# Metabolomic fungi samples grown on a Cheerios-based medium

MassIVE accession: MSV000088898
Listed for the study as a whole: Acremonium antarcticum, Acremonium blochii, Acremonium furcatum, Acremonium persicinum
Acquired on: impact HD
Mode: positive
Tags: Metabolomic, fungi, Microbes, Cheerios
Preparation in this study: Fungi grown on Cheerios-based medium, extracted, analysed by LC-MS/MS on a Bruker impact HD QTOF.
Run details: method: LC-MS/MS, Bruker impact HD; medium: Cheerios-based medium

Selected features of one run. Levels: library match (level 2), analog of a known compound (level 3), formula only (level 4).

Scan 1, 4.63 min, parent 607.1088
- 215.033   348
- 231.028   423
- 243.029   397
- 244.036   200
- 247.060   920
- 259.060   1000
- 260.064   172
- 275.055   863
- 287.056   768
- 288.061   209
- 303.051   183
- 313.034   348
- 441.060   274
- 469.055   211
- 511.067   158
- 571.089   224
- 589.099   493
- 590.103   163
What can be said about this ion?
C30H22O14, [M+H]+: Xanthoepocin 130120 or an isomer (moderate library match). COC12OC1(C13OC1(OC)C(=O)c1cc4cc(C)oc(=O)c4c(O)c1C3O)C(O)c1c(cc3cc(C)oc(=O)c3c1O)C2=O.
Annotated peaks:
- 215.033 C12H7O4+
- 231.028 C12H7O5+
- 243.029 C13H7O5+
- 244.036 C13H8O5+•
- 247.060 C13H11O5+
- 259.060 C14H11O5+
- 275.055 C14H11O6+
- 313.034 C16H9O7+
- 441.060 C25H13O8+ (loss of C5H10O6)
- 511.067 C28H15O10+ (loss of C2H8O4)

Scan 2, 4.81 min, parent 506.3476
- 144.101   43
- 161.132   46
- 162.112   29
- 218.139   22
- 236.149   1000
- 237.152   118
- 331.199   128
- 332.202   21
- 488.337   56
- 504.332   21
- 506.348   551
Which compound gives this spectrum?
Fragments are those of a lyso-DGTS or lyso-DGTA betaine lipid. Mass fits LDGTS 19:5, C29H47NO6, as [M+H]+.
Annotated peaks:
- 144.101 C7H14NO2+
- 161.132 C12H17+
- 236.149 C10H22NO5+
- 488.337 C29H46NO5+ (loss of H2O)
- 506.348 precursor

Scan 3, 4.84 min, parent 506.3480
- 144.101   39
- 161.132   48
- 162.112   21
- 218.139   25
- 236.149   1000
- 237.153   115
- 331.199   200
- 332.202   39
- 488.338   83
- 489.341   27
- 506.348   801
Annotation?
[M+H]+ of LDGTS 19:5, C29H47NO6 (rule-based lipid annotation).
Annotated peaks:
- 161.132 C12H17+
- 236.149 C10H22NO5+
- 506.348 precursor

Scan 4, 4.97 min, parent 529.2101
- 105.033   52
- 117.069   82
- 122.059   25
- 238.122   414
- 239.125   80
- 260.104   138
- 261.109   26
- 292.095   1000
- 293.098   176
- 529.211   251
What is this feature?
[M+Na]+ of C32H30N2O4. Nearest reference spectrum Asperphenamate, O=C(NC(COC(=O)C(Cc1ccccc1)NC(=O)c1ccccc1)Cc1ccccc1)c1ccccc1; the fit is partial, so an isomer is as likely.
Annotated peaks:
- 105.033 C7H5O+
- 117.069 C9H9+
- 122.059 C7H8NO+
- 238.122 C16H16NO+
- 260.104 C16H15NNaO+
- 529.211 precursor

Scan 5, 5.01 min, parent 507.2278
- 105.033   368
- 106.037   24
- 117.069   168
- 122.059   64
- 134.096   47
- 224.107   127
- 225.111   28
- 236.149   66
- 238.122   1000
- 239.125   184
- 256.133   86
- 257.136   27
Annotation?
Neutral formula C32H30N2O4 ([M+H]+); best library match Asperphenamate, SMILES O=C(NC(COC(=O)C(Cc1ccccc1)NC(=O)c1ccccc1)Cc1ccccc1)c1ccccc1.
Annotated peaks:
- 105.033 C7H5O+ benzoyl
- 117.069 C9H9+
- 122.059 C7H8NO+
- 134.096 C9H12N+
- 224.107 C15H14NO+
- 238.122 C16H16NO+
- 256.133 C16H18NO2+

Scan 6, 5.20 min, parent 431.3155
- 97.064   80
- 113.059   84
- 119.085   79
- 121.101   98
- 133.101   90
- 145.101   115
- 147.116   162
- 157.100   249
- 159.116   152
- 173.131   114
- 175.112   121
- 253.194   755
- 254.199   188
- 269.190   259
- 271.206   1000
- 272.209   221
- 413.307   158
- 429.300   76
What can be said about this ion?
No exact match. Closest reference: diosgenin, CC1CCC2(OC1)OC1CC3C4CC=C5CC(O)CCC5(C)C4CCC3(C)C1C2C ([M+H]+ 415.3207), shifted by +15.9949 (+O). That gives C27H42O4 ([M+H]+). Most simply an extra oxygen (hydroxylated or oxidized form), position undetermined. The formula is firmer than the structure.
Annotated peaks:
- 97.064 C6H9O+
- 119.085 C9H11+
- 121.101 C9H13+
- 133.101 C10H13+
- 145.101 C11H13+
- 147.116 C11H15+
- 157.100 C12H13+
- 159.116 C12H15+
- 173.131 C13H17+
- 253.194 C19H25+ (loss of C8H18O4)
- 269.190 C19H25O+ (loss of C8H18O3)
- 271.206 C19H27O+ (loss of C8H16O3)

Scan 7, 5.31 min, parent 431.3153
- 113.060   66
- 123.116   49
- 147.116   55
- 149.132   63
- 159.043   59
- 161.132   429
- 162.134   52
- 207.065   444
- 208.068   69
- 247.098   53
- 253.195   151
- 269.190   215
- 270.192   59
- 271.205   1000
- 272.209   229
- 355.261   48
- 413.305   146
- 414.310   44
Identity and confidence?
Composition C27H43O4+; not identified further. Class: Steroids and steroid derivatives.
Annotated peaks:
- 113.060 C6H9O2+
- 123.116 C9H15+
- 147.116 C11H15+
- 149.132 C11H17+
- 159.043 C10H7O2+
- 161.132 C12H17+
- 207.065 C11H11O4+
- 253.195 C19H25+ (loss of C8H18O4)
- 269.190 C19H25O+ (loss of C8H18O3)
- 271.205 C19H27O+ (loss of C8H16O3)
- 355.261 C24H35O2+ (loss of C3H8O2)
- 413.305 C27H41O3+ (loss of H2O)

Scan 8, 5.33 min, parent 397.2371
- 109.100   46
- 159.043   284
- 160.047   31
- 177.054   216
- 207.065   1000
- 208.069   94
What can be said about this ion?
Composition C25H33O4+; not identified further.
Annotated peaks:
- 109.100 C8H13+
- 159.043 C10H7O2+
- 177.054 C10H9O3+
- 207.065 C11H11O4+ (loss of C14H22)

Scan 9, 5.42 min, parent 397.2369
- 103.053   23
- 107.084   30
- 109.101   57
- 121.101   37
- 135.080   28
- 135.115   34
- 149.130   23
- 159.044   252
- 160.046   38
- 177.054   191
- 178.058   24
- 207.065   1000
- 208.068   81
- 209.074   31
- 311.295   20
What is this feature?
Composition C25H33O4+; not identified further.
Annotated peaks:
- 109.101 C8H13+
- 159.044 C10H7O2+
- 177.054 C10H9O3+
- 207.065 C11H11O4+ (loss of C14H22)

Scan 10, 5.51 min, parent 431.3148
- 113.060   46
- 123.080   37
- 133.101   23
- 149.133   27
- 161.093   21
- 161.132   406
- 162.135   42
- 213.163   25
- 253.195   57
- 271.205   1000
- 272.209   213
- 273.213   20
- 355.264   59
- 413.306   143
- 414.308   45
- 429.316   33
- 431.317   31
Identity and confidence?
Ion C27H43O4+, likely [M+H]+ of C27H42O4; structure open.
Annotated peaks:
- 113.060 C6H9O2+
- 161.132 C12H17+
- 253.195 C19H25+ (loss of C8H18O4)
- 271.205 C19H27O+ (loss of C8H16O3)
- 431.317 precursor

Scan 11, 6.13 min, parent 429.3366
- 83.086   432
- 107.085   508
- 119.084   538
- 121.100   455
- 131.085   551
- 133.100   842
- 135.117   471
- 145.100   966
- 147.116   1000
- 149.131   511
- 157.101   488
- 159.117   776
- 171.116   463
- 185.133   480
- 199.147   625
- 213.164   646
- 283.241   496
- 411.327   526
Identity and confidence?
Composition C28H45O3+; not identified further.
Annotated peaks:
- 83.086 C6H11+
- 107.085 C8H11+
- 119.084 C9H11+
- 121.100 C9H13+
- 131.085 C10H11+
- 133.100 C10H13+
- 135.117 C10H15+
- 145.100 C11H13+
- 147.116 C11H15+
- 149.131 C11H17+
- 157.101 C12H13+
- 159.117 C12H15+
- 171.116 C13H15+
- 185.133 C14H17+
- 199.147 C15H19+
- 213.164 C16H21+
- 283.241 C21H31+ (loss of C7H14O3)

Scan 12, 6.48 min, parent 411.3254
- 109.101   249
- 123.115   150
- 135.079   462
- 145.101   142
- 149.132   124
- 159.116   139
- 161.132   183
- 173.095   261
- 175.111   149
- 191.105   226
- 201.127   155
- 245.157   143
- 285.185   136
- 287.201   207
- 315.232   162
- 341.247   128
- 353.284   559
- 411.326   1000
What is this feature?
Composition C28H43O2+; not identified further.
Annotated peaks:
- 109.101 C8H13+
- 123.115 C9H15+
- 135.079 C9H11O+
- 145.101 C11H13+
- 149.132 C11H17+
- 159.116 C12H15+
- 161.132 C12H17+
- 173.095 C12H13O+
- 175.111 C12H15O+
- 191.105 C12H15O2+
- 201.127 C14H17O+
- 285.185 C19H25O2+ (loss of C9H18)
- 287.201 C19H27O2+ (loss of C9H16)
- 315.232 C21H31O2+ (loss of C7H12)
- 341.247 C23H33O2+ (loss of C5H10)
- 353.284 C25H37O+ (loss of C3H6O)
- 411.326 precursor

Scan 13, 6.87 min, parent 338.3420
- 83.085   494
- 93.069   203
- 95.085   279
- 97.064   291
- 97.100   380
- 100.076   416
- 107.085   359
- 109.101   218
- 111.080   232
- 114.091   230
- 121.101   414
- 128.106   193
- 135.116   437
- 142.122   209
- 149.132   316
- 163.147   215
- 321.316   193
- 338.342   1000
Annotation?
Composition C22H44NO+; not identified further. Class: Fatty Acyls.
Annotated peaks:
- 83.085 C6H11+
- 93.069 C7H9+
- 95.085 C7H11+
- 97.064 C6H9O+
- 97.100 C7H13+
- 100.076 C5H10NO+
- 107.085 C8H11+
- 109.101 C8H13+
- 111.080 C7H11O+
- 114.091 C6H12NO+
- 121.101 C9H13+
- 128.106 C7H14NO+
- 135.116 C10H15+
- 142.122 C8H16NO+ (loss of C14H28)
- 149.132 C11H17+ (loss of C11H27NO)
- 163.147 C12H19+ (loss of C10H25NO)
- 338.342 precursor

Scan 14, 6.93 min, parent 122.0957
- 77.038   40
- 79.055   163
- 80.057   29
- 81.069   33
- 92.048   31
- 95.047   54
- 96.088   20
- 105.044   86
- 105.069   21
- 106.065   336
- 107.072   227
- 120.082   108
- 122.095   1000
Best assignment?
Composition C8H12N+; not identified further.
Annotated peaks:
- 77.038 C6H5+ (loss of C2H7N)
- 79.055 C6H7+ (loss of C2H5N)
- 81.069 C6H9+ (loss of C2H3N)
- 105.069 C8H9+ (loss of NH3)
- 106.065 C7H8N+ (loss of CH4)
- 107.072 C7H9N+•
- 122.095 precursor

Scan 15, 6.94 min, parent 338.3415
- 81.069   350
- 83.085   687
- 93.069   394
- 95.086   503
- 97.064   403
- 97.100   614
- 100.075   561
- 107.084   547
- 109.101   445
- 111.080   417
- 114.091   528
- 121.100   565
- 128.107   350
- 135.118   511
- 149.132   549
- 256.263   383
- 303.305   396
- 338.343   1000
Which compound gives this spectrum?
Level 3: C22H43NO | [M+H]+ | FA 22:1 amide or isomer. Belongs to fatty acid amide.
Annotated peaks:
- 81.069 C6H9+
- 83.085 C6H11+
- 93.069 C7H9+
- 95.086 C7H11+
- 97.064 C6H9O+
- 97.100 C7H13+
- 100.075 C5H10NO+
- 107.084 C8H11+
- 109.101 C8H13+
- 111.080 C7H11O+
- 114.091 C6H12NO+
- 121.100 C9H13+
- 128.107 C7H14NO+
- 149.132 C11H17+ (loss of C11H27NO)
- 303.305 C22H39+ (loss of H2O + NH3)
- 338.343 precursor

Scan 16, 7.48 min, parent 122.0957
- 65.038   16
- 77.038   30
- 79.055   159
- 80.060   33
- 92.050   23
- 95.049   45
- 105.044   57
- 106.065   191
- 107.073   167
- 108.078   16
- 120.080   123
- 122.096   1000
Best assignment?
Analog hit: 3,5-Dimethylpyridine | Cc1cncc(C)c1 | [M+H]+ | delta +14.0157 | +CH2. So [M+H]+ of C8H11N. Suggests one more CH2 (methylated form or homolog). The scaffold is a hypothesis.
Annotated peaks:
- 65.038 C5H5+ (loss of C3H7N)
- 77.038 C6H5+ (loss of C2H7N)
- 79.055 C6H7+ (loss of C2H5N)
- 92.050 C6H6N+ (loss of C2H6)
- 106.065 C7H8N+ (loss of CH4)
- 107.073 C7H9N+•
- 122.096 precursor

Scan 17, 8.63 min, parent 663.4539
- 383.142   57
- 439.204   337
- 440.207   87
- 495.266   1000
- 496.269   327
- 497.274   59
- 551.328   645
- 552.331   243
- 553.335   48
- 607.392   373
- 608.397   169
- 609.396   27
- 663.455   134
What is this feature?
Putatively Tris(2,4-di-tert-butylphenyl)phosphate (C42H63O4P, [M+H]+): CC(C)(C)c1ccc(OP(=O)(Oc2ccc(C(C)(C)C)cc2C(C)(C)C)Oc2ccc(C(C)(C)C)cc2C(C)(C)C)c(C(C)(C)C)c1.
Annotated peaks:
- 439.204 C26H32O4P+
- 495.266 C30H40O4P+ (loss of C12H24)
- 551.328 C34H48O4P+ (loss of C8H16)
- 607.392 C38H56O4P+ (loss of C4H8)
- 663.455 precursor

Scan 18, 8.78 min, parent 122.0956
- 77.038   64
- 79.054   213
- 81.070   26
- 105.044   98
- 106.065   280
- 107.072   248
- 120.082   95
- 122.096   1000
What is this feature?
Composition C8H12N+; not identified further.
Annotated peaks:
- 77.038 C6H5+ (loss of C2H7N)
- 79.054 C6H7+ (loss of C2H5N)
- 81.070 C6H9+ (loss of C2H3N)
- 106.065 C7H8N+ (loss of CH4)
- 107.072 C7H9N+•
- 122.096 precursor

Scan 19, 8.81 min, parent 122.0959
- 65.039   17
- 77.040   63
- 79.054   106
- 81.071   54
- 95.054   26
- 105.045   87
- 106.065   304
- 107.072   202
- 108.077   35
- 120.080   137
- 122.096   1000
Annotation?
Composition C8H12N+; not identified further.
Annotated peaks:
- 65.039 C5H5+ (loss of C3H7N)
- 79.054 C6H7+ (loss of C2H5N)
- 81.071 C6H9+ (loss of C2H3N)
- 106.065 C7H8N+ (loss of CH4)
- 107.072 C7H9N+•
- 122.096 precursor

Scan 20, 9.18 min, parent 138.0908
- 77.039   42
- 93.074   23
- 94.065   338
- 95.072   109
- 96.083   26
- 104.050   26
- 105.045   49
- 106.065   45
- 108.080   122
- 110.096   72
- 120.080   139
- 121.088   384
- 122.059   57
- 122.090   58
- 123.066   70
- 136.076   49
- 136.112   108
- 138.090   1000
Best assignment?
Ion C8H12NO+, likely [M+H]+ of C8H11NO; structure open.
Annotated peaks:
- 94.065 C6H8N+ (loss of C2H4O)
- 106.065 C7H8N+ (loss of CH4O)
- 108.080 C7H10N+ (loss of CH2O)
- 110.096 C7H12N+ (loss of CO)
- 120.080 C8H10N+ (loss of H2O)
- 121.088 C8H11N+•
- 122.059 C7H8NO+ (loss of CH4)
- 138.090 precursor

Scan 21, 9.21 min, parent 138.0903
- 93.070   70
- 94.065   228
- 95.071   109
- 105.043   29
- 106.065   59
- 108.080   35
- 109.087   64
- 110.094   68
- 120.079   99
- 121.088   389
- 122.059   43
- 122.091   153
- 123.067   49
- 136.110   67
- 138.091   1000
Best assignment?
Ion C8H12NO+, likely [M+H]+ of C8H11NO; structure open.
Annotated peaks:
- 93.070 C7H9+ (loss of CH3NO)
- 94.065 C6H8N+ (loss of C2H4O)
- 106.065 C7H8N+ (loss of CH4O)
- 108.080 C7H10N+ (loss of CH2O)
- 121.088 C8H11N+•
- 122.059 C7H8NO+ (loss of CH4)
- 123.067 C7H9NO+•
- 138.091 precursor
